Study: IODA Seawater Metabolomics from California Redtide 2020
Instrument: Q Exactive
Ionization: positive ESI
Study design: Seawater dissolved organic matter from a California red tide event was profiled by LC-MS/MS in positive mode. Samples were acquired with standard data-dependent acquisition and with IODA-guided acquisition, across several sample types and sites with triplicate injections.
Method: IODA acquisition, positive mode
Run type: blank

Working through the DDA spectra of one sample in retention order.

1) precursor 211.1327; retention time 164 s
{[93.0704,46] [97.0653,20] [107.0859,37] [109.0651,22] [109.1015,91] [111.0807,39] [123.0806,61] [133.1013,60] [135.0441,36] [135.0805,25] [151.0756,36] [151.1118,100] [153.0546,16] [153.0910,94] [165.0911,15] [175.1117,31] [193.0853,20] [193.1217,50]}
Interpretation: Likely formula C12H18O3 ([M+H]+, ion C12H19O3+).
Peaks:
  m/z 93.0704 C7H9+
  m/z 97.0653 C6H9O+
  m/z 107.0859 C8H11+
  m/z 109.0651 C7H9O+
  m/z 109.1015 C8H13+
  m/z 111.0807 C7H11O+
  m/z 133.1013 C10H13+ loss of C2H6O3
  m/z 135.0805 C9H11O+ loss of C3H8O2
  m/z 151.0756 C9H11O2+ loss of C3H8O
  m/z 151.1118 C10H15O+ loss of C2H4O2
  m/z 153.0546 C8H9O3+ loss of C4H10
  m/z 153.0910 C9H13O2+ loss of C3H6O
  m/z 165.0911 C10H13O2+ loss of C2H6O
  m/z 175.1117 C12H15O+ loss of 2 H2O

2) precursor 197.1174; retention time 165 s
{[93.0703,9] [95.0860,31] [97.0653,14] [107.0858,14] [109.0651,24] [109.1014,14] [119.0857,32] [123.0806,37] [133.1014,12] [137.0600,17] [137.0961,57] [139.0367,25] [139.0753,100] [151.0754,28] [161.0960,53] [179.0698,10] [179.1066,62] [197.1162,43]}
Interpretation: Likely formula C11H16O3 ([M+H]+, ion C11H17O3+).
Peaks:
  m/z 93.0703 C7H9+
  m/z 95.0860 C7H11+
  m/z 97.0653 C6H9O+
  m/z 107.0858 C8H11+ loss of C3H6O3
  m/z 109.0651 C7H9O+ loss of C4H8O2
  m/z 109.1014 C8H13+ loss of C3H4O3
  m/z 119.0857 C9H11+ loss of C2H6O3
  m/z 133.1014 C10H13+ loss of CH2O2 + H2O
  m/z 137.0600 C8H9O2+ loss of C3H8O
  m/z 151.0754 C9H11O2+ loss of C2H6O
  m/z 161.0960 C11H13O+ loss of 2 H2O
  m/z 179.1066 C11H15O2+ loss of H2O
  m/z 197.1162 C11H17O3+ precursor
Candidates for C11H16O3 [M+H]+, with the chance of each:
  Loliolide, CC1(C)CC(O)CC2(C)OC(=O)C=C12: 0.14
  something else: 0.86

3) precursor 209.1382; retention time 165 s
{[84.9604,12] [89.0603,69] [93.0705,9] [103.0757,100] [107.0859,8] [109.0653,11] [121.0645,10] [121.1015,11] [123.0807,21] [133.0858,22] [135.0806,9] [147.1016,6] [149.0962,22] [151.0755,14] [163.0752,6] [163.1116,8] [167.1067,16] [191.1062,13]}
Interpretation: Ion formula C9H21O5+; adduct and structure open. Another ion of the same compound would help confirm this.
Peaks:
  m/z 89.0603 C4H9O2+
  m/z 93.0705 C7H9+
  m/z 103.0757 C5H11O2+
  m/z 107.0859 C8H11+
  m/z 109.0653 C7H9O+
  m/z 121.0645 C8H9O+ loss of CH12O4
  m/z 133.0858 C6H13O3+ loss of C3H8O2
  m/z 147.1016 C7H15O3+ loss of C2H6O2

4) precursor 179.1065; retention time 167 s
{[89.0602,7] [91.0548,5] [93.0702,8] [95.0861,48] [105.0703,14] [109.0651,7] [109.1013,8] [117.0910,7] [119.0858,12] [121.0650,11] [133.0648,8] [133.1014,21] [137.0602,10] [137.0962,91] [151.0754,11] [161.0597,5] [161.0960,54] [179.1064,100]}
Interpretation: Ion formula C11H15O2+; adduct and structure open. Class: Organooxygen compounds.
Peaks:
  m/z 91.0548 C7H7+ loss of C4H8O2
  m/z 93.0702 C7H9+ loss of C4H6O2
  m/z 95.0861 C7H11+ loss of C4H4O2
  m/z 105.0703 C8H9+ loss of C3H6O2
  m/z 109.0651 C7H9O+ loss of C4H6O
  m/z 109.1013 C8H13+ loss of C3H2O2
  m/z 119.0858 C9H11+ loss of C2H4O2
  m/z 121.0650 C8H9O+ loss of C3H6O
  m/z 133.0648 C9H9O+ loss of C2H6O
  m/z 133.1014 C10H13+ loss of CH2O2
  m/z 137.0602 C8H9O2+ loss of C3H6
  m/z 151.0754 C9H11O2+ loss of C2H4
  m/z 161.0960 C11H13O+ loss of H2O
  m/z 179.1064 C11H15O2+ precursor

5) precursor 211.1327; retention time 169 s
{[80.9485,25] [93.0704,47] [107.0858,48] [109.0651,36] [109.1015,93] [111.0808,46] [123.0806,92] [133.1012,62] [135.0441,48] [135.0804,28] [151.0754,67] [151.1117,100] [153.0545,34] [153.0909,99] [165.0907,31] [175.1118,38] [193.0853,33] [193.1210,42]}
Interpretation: Likely formula C12H18O3 ([M+H]+, ion C12H19O3+).
Peaks:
  m/z 93.0704 C7H9+
  m/z 107.0858 C8H11+
  m/z 109.0651 C7H9O+
  m/z 109.1015 C8H13+
  m/z 111.0808 C7H11O+
  m/z 133.1012 C10H13+ loss of C2H6O3
  m/z 135.0804 C9H11O+ loss of C3H8O2
  m/z 151.0754 C9H11O2+ loss of C3H8O
  m/z 151.1117 C10H15O+ loss of C2H4O2
  m/z 153.0545 C8H9O3+ loss of C4H10
  m/z 153.0909 C9H13O2+ loss of C3H6O
  m/z 165.0907 C10H13O2+ loss of C2H6O
  m/z 175.1118 C12H15O+ loss of 2 H2O
Candidates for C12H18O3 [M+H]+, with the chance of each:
  Jasmonic acid, CCC=CCC1C(=O)CCC1CC(=O)O: 0.12
  something else: 0.88

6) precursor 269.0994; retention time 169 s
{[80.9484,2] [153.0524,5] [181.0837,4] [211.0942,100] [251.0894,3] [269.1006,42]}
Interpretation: Likely formula C11H18O6 ([M+Na]+, ion C11H18NaO6+). Another ion of the same compound would help confirm this.
Peaks:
  m/z 153.0524 C6H10NaO3+
  m/z 211.0942 C9H16NaO4+ loss of C2H2O2
  m/z 269.1006 C11H18NaO6+ precursor

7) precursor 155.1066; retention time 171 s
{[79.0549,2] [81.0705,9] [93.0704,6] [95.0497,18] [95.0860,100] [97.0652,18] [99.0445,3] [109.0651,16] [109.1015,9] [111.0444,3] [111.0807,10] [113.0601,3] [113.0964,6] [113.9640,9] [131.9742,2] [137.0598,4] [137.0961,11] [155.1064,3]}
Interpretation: Ion formula C9H15O2+; adduct and structure open.
Peaks:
  m/z 81.0705 C6H9+ loss of C3H6O2
  m/z 93.0704 C7H9+ loss of C2H6O2
  m/z 95.0497 C6H7O+ loss of C3H8O
  m/z 95.0860 C7H11+ loss of C2H4O2
  m/z 97.0652 C6H9O+ loss of C3H6O
  m/z 109.0651 C7H9O+ loss of C2H6O
  m/z 109.1015 C8H13+ loss of CH2O2
  m/z 111.0807 C7H11O+ loss of C2H4O
  m/z 113.0964 C7H13O+ loss of C2H2O
  m/z 155.1064 C9H15O2+ precursor

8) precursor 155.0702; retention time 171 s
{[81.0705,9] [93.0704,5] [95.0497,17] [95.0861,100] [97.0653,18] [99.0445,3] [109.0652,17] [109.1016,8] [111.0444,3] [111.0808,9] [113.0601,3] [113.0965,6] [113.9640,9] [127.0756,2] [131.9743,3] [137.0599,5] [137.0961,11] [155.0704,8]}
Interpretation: Ion formula C8H11O3+; adduct and structure open.
Peaks:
  m/z 81.0705 C6H9+ loss of C2H2O3
  m/z 93.0704 C7H9+ loss of CH2O3
  m/z 95.0497 C6H7O+ loss of C2H4O2
  m/z 97.0653 C6H9O+ loss of C2H2O2
  m/z 109.0652 C7H9O+ loss of CH2O2
  m/z 111.0808 C7H11O+ loss of CO2
  m/z 137.0599 C8H9O2+ loss of H2O
  m/z 155.0704 C8H11O3+ precursor

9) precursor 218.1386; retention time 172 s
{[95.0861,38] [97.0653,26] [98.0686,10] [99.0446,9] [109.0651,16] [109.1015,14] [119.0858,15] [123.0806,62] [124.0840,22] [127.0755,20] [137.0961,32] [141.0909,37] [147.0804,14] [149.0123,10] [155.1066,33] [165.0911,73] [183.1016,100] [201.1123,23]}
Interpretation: Ion formula C10H20NO4+; adduct and structure open.
Peaks:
  m/z 95.0861 C7H11+
  m/z 97.0653 C6H9O+
  m/z 99.0446 C5H7O2+
  m/z 109.0651 C7H9O+
  m/z 109.1015 C8H13+
  m/z 119.0858 C9H11+ loss of CH9NO4
  m/z 127.0755 C7H11O2+ loss of C3H9NO2
  m/z 141.0909 C8H13O2+ loss of C2H7NO2
  m/z 147.0804 C10H11O+ loss of H9NO3
  m/z 155.1066 C9H15O2+ loss of CH5NO2
  m/z 165.0911 C10H13O2+ loss of 2 H2O + NH3
  m/z 183.1016 C10H15O3+ loss of H2O + NH3
  m/z 201.1123 C10H17O4+ loss of NH3

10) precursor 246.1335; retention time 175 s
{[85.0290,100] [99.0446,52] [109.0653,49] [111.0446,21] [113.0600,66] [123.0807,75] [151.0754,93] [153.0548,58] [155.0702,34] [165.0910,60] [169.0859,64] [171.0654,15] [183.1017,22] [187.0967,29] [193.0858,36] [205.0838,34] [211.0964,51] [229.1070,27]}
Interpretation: Likely formula C11H16O5 ([M+NH4]+, ion C11H20NO5+).
Peaks:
  m/z 85.0290 C4H5O2+
  m/z 99.0446 C5H7O2+
  m/z 109.0653 C7H9O+
  m/z 111.0446 C6H7O2+
  m/z 113.0600 C6H9O2+
  m/z 151.0754 C9H11O2+ loss of C2H9NO3
  m/z 153.0548 C8H9O3+ loss of C3H11NO2
  m/z 155.0702 C8H11O3+ loss of C3H9NO2
  m/z 165.0910 C10H13O2+ loss of CH7NO3
  m/z 169.0859 C9H13O3+ loss of C2H7NO2
  m/z 171.0654 C8H11O4+ loss of C3H9NO
  m/z 183.1017 C10H15O3+ loss of CH5NO2
  m/z 187.0967 C9H15O4+ loss of C2H5NO
  m/z 193.0858 C11H13O3+ loss of 2 H2O + NH3
  m/z 211.0964 C11H15O4+ loss of H2O + NH3
  m/z 229.1070 C11H17O5+ loss of NH3

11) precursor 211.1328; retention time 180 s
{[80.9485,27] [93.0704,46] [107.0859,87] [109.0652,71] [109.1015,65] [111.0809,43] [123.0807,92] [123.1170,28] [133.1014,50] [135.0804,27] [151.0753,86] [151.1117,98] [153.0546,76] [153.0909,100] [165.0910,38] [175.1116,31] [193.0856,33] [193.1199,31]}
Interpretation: Likely formula C12H18O3 ([M+H]+, ion C12H19O3+).
Peaks:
  m/z 93.0704 C7H9+
  m/z 107.0859 C8H11+
  m/z 109.0652 C7H9O+
  m/z 109.1015 C8H13+
  m/z 111.0809 C7H11O+
  m/z 123.1170 C9H15+ loss of C3H4O3
  m/z 133.1014 C10H13+ loss of C2H6O3
  m/z 135.0804 C9H11O+ loss of C3H8O2
  m/z 151.0753 C9H11O2+ loss of C3H8O
  m/z 151.1117 C10H15O+ loss of C2H4O2
  m/z 153.0546 C8H9O3+ loss of C4H10
  m/z 153.0909 C9H13O2+ loss of C3H6O
  m/z 165.0910 C10H13O2+ loss of C2H6O
  m/z 175.1116 C12H15O+ loss of 2 H2O

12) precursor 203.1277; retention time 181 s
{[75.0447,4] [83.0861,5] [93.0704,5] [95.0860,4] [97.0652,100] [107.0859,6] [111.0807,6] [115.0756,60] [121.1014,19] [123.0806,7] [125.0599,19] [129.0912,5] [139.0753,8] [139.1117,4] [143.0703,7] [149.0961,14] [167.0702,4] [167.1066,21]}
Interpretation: Likely formula C10H18O4 ([M+H]+, ion C10H19O4+).
Peaks:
  m/z 75.0447 C3H7O2+
  m/z 83.0861 C6H11+
  m/z 93.0704 C7H9+
  m/z 95.0860 C7H11+
  m/z 97.0652 C6H9O+
  m/z 107.0859 C8H11+ loss of C2H8O4
  m/z 111.0807 C7H11O+ loss of C3H8O3
  m/z 115.0756 C6H11O2+ loss of C4H8O2
  m/z 125.0599 C7H9O2+ loss of C3H10O2
  m/z 129.0912 C7H13O2+ loss of C3H6O2
  m/z 143.0703 C7H11O3+ loss of C3H8O
  m/z 149.0961 C10H13O+ loss of 3 H2O
  m/z 167.1066 C10H15O2+ loss of 2 H2O

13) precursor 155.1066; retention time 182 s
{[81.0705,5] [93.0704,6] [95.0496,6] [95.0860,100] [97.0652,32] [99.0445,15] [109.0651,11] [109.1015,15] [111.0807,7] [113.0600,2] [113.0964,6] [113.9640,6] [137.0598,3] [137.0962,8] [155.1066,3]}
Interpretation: Ion formula C9H15O2+; adduct and structure open.
Peaks:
  m/z 81.0705 C6H9+ loss of C3H6O2
  m/z 93.0704 C7H9+ loss of C2H6O2
  m/z 95.0496 C6H7O+ loss of C3H8O
  m/z 95.0860 C7H11+ loss of C2H4O2
  m/z 97.0652 C6H9O+ loss of C3H6O
  m/z 99.0445 C5H7O2+ loss of C4H8
  m/z 109.0651 C7H9O+ loss of C2H6O
  m/z 109.1015 C8H13+ loss of CH2O2
  m/z 111.0807 C7H11O+ loss of C2H4O
  m/z 113.0964 C7H13O+ loss of C2H2O
  m/z 155.1066 C9H15O2+ precursor

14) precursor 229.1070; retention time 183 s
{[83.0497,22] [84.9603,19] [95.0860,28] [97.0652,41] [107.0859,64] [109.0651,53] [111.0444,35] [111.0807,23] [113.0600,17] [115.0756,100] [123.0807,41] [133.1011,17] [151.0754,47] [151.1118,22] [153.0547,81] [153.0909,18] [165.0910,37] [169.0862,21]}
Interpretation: Ion formula C11H17O5+; adduct and structure open.
Peaks:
  m/z 83.0497 C5H7O+
  m/z 95.0860 C7H11+
  m/z 97.0652 C6H9O+
  m/z 107.0859 C8H11+
  m/z 109.0651 C7H9O+
  m/z 111.0444 C6H7O2+
  m/z 111.0807 C7H11O+
  m/z 113.0600 C6H9O2+
  m/z 115.0756 C6H11O2+
  m/z 133.1011 C10H13+ loss of CH4O5
  m/z 151.0754 C9H11O2+ loss of C2H6O3
  m/z 151.1118 C10H15O+ loss of CH2O4
  m/z 153.0547 C8H9O3+ loss of C3H8O2
  m/z 153.0909 C9H13O2+ loss of C2H4O3
  m/z 165.0910 C10H13O2+ loss of CH2O2 + H2O
  m/z 169.0862 C9H13O3+ loss of C2H4O2

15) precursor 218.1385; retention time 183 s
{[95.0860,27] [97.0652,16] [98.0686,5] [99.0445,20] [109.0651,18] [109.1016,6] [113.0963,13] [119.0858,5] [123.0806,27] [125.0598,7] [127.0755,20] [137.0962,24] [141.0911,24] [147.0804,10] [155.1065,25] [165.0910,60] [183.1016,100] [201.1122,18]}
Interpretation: Likely formula C10H16O4 ([M+NH4]+, ion C10H20NO4+).
Peaks:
  m/z 95.0860 C7H11+
  m/z 97.0652 C6H9O+
  m/z 99.0445 C5H7O2+
  m/z 109.0651 C7H9O+
  m/z 109.1016 C8H13+
  m/z 113.0963 C7H13O+
  m/z 119.0858 C9H11+ loss of CH9NO4
  m/z 125.0598 C7H9O2+ loss of C3H11NO2
  m/z 127.0755 C7H11O2+ loss of C3H9NO2
  m/z 141.0911 C8H13O2+ loss of C2H7NO2
  m/z 147.0804 C10H11O+ loss of H9NO3
  m/z 155.1065 C9H15O2+ loss of CH5NO2
  m/z 165.0910 C10H13O2+ loss of 2 H2O + NH3
  m/z 183.1016 C10H15O3+ loss of H2O + NH3
  m/z 201.1122 C10H17O4+ loss of NH3

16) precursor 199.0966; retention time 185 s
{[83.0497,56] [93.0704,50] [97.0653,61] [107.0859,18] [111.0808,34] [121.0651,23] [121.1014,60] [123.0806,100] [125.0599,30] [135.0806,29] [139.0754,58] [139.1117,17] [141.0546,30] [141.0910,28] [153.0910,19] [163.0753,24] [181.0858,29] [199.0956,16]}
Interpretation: Ion formula C10H15O4+; adduct and structure open.
Peaks:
  m/z 83.0497 C5H7O+
  m/z 93.0704 C7H9+
  m/z 97.0653 C6H9O+
  m/z 107.0859 C8H11+ loss of C2H4O4
  m/z 111.0808 C7H11O+ loss of C3H4O3
  m/z 121.0651 C8H9O+ loss of C2H6O3
  m/z 125.0599 C7H9O2+ loss of C3H6O2
  m/z 135.0806 C9H11O+ loss of CH2O2 + H2O
  m/z 141.0546 C7H9O3+ loss of C3H6O
  m/z 141.0910 C8H13O2+ loss of C2H2O2
  m/z 153.0910 C9H13O2+ loss of CH2O2
  m/z 163.0753 C10H11O2+ loss of 2 H2O
  m/z 181.0858 C10H13O3+ loss of H2O
  m/z 199.0956 C10H15O4+ precursor

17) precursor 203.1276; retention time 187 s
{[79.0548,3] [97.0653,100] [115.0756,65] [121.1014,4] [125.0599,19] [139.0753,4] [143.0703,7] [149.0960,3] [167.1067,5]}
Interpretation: Likely formula C10H18O4 ([M+H]+, ion C10H19O4+).
Peaks:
  m/z 97.0653 C6H9O+
  m/z 115.0756 C6H11O2+ loss of C4H8O2
  m/z 125.0599 C7H9O2+ loss of C3H10O2
  m/z 143.0703 C7H11O3+ loss of C3H8O
  m/z 167.1067 C10H15O2+ loss of 2 H2O

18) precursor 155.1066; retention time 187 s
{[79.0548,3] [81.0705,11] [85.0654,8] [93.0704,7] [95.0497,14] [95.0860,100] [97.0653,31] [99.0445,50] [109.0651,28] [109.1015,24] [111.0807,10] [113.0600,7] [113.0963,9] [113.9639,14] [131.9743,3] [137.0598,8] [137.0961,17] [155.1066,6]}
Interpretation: Ion formula C9H15O2+; adduct and structure open.
Peaks:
  m/z 81.0705 C6H9+ loss of C3H6O2
  m/z 85.0654 C5H9O+ loss of C4H6O
  m/z 93.0704 C7H9+ loss of C2H6O2
  m/z 95.0497 C6H7O+ loss of C3H8O
  m/z 95.0860 C7H11+ loss of C2H4O2
  m/z 97.0653 C6H9O+ loss of C3H6O
  m/z 99.0445 C5H7O2+ loss of C4H8
  m/z 109.0651 C7H9O+ loss of C2H6O
  m/z 109.1015 C8H13+ loss of CH2O2
  m/z 111.0807 C7H11O+ loss of C2H4O
  m/z 113.0600 C6H9O2+ loss of C3H6
  m/z 113.0963 C7H13O+ loss of C2H2O
  m/z 155.1066 C9H15O2+ precursor

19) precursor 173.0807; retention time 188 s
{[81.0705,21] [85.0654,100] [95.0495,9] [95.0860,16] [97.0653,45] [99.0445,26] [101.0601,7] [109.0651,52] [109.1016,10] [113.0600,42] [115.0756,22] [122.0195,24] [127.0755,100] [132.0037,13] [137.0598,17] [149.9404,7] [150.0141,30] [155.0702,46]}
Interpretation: Ion formula C8H13O4+; adduct and structure open.
Peaks:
  m/z 81.0705 C6H9+ loss of C2H4O4
  m/z 85.0654 C5H9O+ loss of C3H4O3
  m/z 95.0495 C6H7O+ loss of C2H6O3
  m/z 95.0860 C7H11+ loss of CH2O4
  m/z 97.0653 C6H9O+ loss of C2H4O3
  m/z 99.0445 C5H7O2+ loss of C3H6O2
  m/z 101.0601 C5H9O2+ loss of C3H4O2
  m/z 109.0651 C7H9O+ loss of CH2O2 + H2O
  m/z 113.0600 C6H9O2+ loss of C2H4O2
  m/z 115.0756 C6H11O2+ loss of C2H2O2
  m/z 127.0755 C7H11O2+ loss of CH2O2
  m/z 137.0598 C8H9O2+ loss of 2 H2O
  m/z 155.0702 C8H11O3+ loss of H2O

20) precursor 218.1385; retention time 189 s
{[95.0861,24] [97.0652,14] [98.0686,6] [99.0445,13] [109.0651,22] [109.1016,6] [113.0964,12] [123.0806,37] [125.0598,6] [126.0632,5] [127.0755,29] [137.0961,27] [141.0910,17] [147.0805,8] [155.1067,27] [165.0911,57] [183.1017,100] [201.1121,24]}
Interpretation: Likely formula C10H16O4 ([M+NH4]+, ion C10H20NO4+).
Peaks:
  m/z 95.0861 C7H11+
  m/z 97.0652 C6H9O+
  m/z 99.0445 C5H7O2+
  m/z 109.0651 C7H9O+
  m/z 109.1016 C8H13+
  m/z 113.0964 C7H13O+
  m/z 125.0598 C7H9O2+ loss of C3H11NO2
  m/z 127.0755 C7H11O2+ loss of C3H9NO2
  m/z 141.0910 C8H13O2+ loss of C2H7NO2
  m/z 147.0805 C10H11O+ loss of H9NO3
  m/z 155.1067 C9H15O2+ loss of CH5NO2
  m/z 165.0911 C10H13O2+ loss of 2 H2O + NH3
  m/z 183.1017 C10H15O3+ loss of H2O + NH3
  m/z 201.1121 C10H17O4+ loss of NH3

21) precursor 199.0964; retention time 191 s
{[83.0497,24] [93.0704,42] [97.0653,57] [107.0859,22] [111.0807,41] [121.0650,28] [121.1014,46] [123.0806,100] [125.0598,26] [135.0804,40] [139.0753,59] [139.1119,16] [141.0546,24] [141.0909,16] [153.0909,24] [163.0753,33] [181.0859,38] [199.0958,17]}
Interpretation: Ion formula C10H15O4+; adduct and structure open.
Peaks:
  m/z 83.0497 C5H7O+
  m/z 93.0704 C7H9+
  m/z 97.0653 C6H9O+
  m/z 107.0859 C8H11+ loss of C2H4O4
  m/z 111.0807 C7H11O+ loss of C3H4O3
  m/z 121.0650 C8H9O+ loss of C2H6O3
  m/z 125.0598 C7H9O2+ loss of C3H6O2
  m/z 135.0804 C9H11O+ loss of CH2O2 + H2O
  m/z 141.0546 C7H9O3+ loss of C3H6O
  m/z 141.0909 C8H13O2+ loss of C2H2O2
  m/z 153.0909 C9H13O2+ loss of CH2O2
  m/z 163.0753 C10H11O2+ loss of 2 H2O
  m/z 181.0859 C10H13O3+ loss of H2O
  m/z 199.0958 C10H15O4+ precursor

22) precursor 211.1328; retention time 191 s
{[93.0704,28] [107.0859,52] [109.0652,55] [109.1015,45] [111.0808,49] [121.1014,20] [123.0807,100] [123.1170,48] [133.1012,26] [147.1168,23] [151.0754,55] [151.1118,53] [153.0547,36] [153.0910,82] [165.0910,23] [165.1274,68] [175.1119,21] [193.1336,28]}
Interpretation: Ion formula C12H19O3+; adduct and structure open.
Peaks:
  m/z 93.0704 C7H9+
  m/z 107.0859 C8H11+
  m/z 109.0652 C7H9O+
  m/z 109.1015 C8H13+
  m/z 111.0808 C7H11O+
  m/z 123.1170 C9H15+ loss of C3H4O3
  m/z 133.1012 C10H13+ loss of C2H6O3
  m/z 147.1168 C11H15+ loss of CH2O2 + H2O
  m/z 151.0754 C9H11O2+ loss of C3H8O
  m/z 151.1118 C10H15O+ loss of C2H4O2
  m/z 153.0547 C8H9O3+ loss of C4H10
  m/z 153.0910 C9H13O2+ loss of C3H6O
  m/z 165.0910 C10H13O2+ loss of C2H6O
  m/z 165.1274 C11H17O+ loss of CH2O2
  m/z 175.1119 C12H15O+ loss of 2 H2O

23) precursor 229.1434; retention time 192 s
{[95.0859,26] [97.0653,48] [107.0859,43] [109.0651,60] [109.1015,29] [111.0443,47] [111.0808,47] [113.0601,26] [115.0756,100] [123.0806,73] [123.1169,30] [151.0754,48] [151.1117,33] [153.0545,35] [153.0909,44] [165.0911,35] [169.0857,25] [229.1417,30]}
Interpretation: Ion formula C12H21O4+; adduct and structure open.
Peaks:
  m/z 95.0859 C7H11+
  m/z 97.0653 C6H9O+
  m/z 107.0859 C8H11+
  m/z 109.0651 C7H9O+
  m/z 109.1015 C8H13+
  m/z 111.0443 C6H7O2+
  m/z 111.0808 C7H11O+
  m/z 113.0601 C6H9O2+
  m/z 115.0756 C6H11O2+
  m/z 123.1169 C9H15+
  m/z 151.0754 C9H11O2+ loss of C3H10O2
  m/z 151.1117 C10H15O+ loss of C2H6O3
  m/z 153.0909 C9H13O2+ loss of C3H8O2
  m/z 165.0911 C10H13O2+ loss of C2H8O2
  m/z 169.0857 C9H13O3+ loss of C3H8O
  m/z 229.1417 C12H21O4+ precursor

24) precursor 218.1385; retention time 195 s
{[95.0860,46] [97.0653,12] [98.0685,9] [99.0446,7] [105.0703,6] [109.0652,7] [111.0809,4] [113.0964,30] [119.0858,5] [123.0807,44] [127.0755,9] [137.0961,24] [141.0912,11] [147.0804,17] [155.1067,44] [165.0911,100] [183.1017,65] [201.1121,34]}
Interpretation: Ion formula C10H20NO4+; adduct and structure open.
Peaks:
  m/z 95.0860 C7H11+
  m/z 97.0653 C6H9O+
  m/z 99.0446 C5H7O2+
  m/z 105.0703 C8H9+
  m/z 109.0652 C7H9O+
  m/z 111.0809 C7H11O+
  m/z 113.0964 C7H13O+
  m/z 119.0858 C9H11+ loss of CH9NO4
  m/z 127.0755 C7H11O2+ loss of C3H9NO2
  m/z 141.0912 C8H13O2+ loss of C2H7NO2
  m/z 147.0804 C10H11O+ loss of H9NO3
  m/z 155.1067 C9H15O2+ loss of CH5NO2
  m/z 165.0911 C10H13O2+ loss of 2 H2O + NH3
  m/z 183.1017 C10H15O3+ loss of H2O + NH3
  m/z 201.1121 C10H17O4+ loss of NH3

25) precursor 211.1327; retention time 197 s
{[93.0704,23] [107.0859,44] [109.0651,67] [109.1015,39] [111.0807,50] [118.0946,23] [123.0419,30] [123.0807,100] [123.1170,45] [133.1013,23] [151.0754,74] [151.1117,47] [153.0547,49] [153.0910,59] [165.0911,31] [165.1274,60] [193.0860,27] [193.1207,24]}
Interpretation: Likely formula C12H18O3 ([M+H]+, ion C12H19O3+).
Peaks:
  m/z 93.0704 C7H9+
  m/z 107.0859 C8H11+
  m/z 109.0651 C7H9O+
  m/z 109.1015 C8H13+
  m/z 111.0807 C7H11O+
  m/z 123.1170 C9H15+ loss of C3H4O3
  m/z 133.1013 C10H13+ loss of C2H6O3
  m/z 151.0754 C9H11O2+ loss of C3H8O
  m/z 151.1117 C10H15O+ loss of C2H4O2
  m/z 153.0547 C8H9O3+ loss of C4H10
  m/z 153.0910 C9H13O2+ loss of C3H6O
  m/z 165.0911 C10H13O2+ loss of C2H6O
  m/z 165.1274 C11H17O+ loss of CH2O2

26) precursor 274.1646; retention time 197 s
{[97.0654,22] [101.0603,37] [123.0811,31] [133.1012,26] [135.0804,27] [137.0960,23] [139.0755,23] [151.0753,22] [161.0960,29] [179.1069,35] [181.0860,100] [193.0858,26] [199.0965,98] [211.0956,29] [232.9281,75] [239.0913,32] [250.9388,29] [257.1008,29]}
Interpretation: Likely formula C13H20O5 ([M+NH4]+, ion C13H24NO5+).
Peaks:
  m/z 97.0654 C6H9O+
  m/z 101.0603 C5H9O2+
  m/z 133.1012 C10H13+
  m/z 135.0804 C9H11O+
  m/z 161.0960 C11H13O+
  m/z 179.1069 C11H15O2+ loss of C2H9NO3
  m/z 181.0860 C10H13O3+ loss of C3H11NO2
  m/z 193.0858 C11H13O3+ loss of C2H11NO2
  m/z 199.0965 C10H15O4+ loss of C3H9NO

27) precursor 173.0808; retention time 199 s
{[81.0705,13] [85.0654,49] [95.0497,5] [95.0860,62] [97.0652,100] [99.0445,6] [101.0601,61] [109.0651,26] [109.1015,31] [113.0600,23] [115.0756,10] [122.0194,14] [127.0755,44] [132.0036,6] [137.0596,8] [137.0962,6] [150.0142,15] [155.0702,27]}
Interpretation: Ion formula C8H13O4+; adduct and structure open.
Peaks:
  m/z 81.0705 C6H9+ loss of C2H4O4
  m/z 85.0654 C5H9O+ loss of C3H4O3
  m/z 95.0497 C6H7O+ loss of C2H6O3
  m/z 95.0860 C7H11+ loss of CH2O4
  m/z 97.0652 C6H9O+ loss of C2H4O3
  m/z 99.0445 C5H7O2+ loss of C3H6O2
  m/z 101.0601 C5H9O2+ loss of C3H4O2
  m/z 109.0651 C7H9O+ loss of CH2O2 + H2O
  m/z 113.0600 C6H9O2+ loss of C2H4O2
  m/z 115.0756 C6H11O2+ loss of C2H2O2
  m/z 127.0755 C7H11O2+ loss of CH2O2
  m/z 137.0596 C8H9O2+ loss of 2 H2O
  m/z 155.0702 C8H11O3+ loss of H2O

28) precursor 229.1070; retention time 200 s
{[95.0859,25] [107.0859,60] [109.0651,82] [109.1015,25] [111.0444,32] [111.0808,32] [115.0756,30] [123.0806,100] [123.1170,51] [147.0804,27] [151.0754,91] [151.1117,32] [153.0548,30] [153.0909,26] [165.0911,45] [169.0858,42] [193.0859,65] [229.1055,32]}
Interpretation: Ion formula C11H17O5+; adduct and structure open.
Peaks:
  m/z 95.0859 C7H11+
  m/z 107.0859 C8H11+
  m/z 109.0651 C7H9O+
  m/z 109.1015 C8H13+
  m/z 111.0444 C6H7O2+
  m/z 111.0808 C7H11O+
  m/z 115.0756 C6H11O2+
  m/z 123.1170 C9H15+
  m/z 147.0804 C10H11O+ loss of CH6O4
  m/z 151.0754 C9H11O2+ loss of C2H6O3
  m/z 151.1117 C10H15O+ loss of CH2O4
  m/z 153.0548 C8H9O3+ loss of C3H8O2
  m/z 153.0909 C9H13O2+ loss of C2H4O3
  m/z 165.0911 C10H13O2+ loss of CH2O2 + H2O
  m/z 169.0858 C9H13O3+ loss of C2H4O2
  m/z 193.0859 C11H13O3+ loss of 2 H2O
  m/z 229.1055 C11H17O5+ precursor

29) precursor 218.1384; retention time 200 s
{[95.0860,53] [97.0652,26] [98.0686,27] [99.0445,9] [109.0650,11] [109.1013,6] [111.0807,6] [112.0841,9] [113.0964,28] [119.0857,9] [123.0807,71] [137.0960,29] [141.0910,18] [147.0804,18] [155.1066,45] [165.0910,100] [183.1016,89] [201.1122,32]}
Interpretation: Ion formula C10H20NO4+; adduct and structure open.
Peaks:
  m/z 95.0860 C7H11+
  m/z 97.0652 C6H9O+
  m/z 99.0445 C5H7O2+
  m/z 109.0650 C7H9O+
  m/z 109.1013 C8H13+
  m/z 111.0807 C7H11O+
  m/z 113.0964 C7H13O+
  m/z 119.0857 C9H11+ loss of CH9NO4
  m/z 141.0910 C8H13O2+ loss of C2H7NO2
  m/z 147.0804 C10H11O+ loss of H9NO3
  m/z 155.1066 C9H15O2+ loss of CH5NO2
  m/z 165.0910 C10H13O2+ loss of 2 H2O + NH3
  m/z 183.1016 C10H15O3+ loss of H2O + NH3
  m/z 201.1122 C10H17O4+ loss of NH3
